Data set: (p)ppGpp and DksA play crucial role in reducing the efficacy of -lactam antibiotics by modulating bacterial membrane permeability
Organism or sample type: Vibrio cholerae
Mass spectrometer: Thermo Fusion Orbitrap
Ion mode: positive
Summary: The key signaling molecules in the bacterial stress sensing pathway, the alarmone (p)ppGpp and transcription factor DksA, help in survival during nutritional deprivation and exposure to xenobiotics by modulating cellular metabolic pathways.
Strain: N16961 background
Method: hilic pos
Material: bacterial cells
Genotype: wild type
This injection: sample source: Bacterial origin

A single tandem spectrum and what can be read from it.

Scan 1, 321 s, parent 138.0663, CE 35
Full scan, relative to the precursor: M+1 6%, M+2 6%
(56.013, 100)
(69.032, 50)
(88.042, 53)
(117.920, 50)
The ion is C6H8N3O+. (p = 0.93).
Peaks: m/z 56.013 C2H2NO+ (loss of C4H6N2)
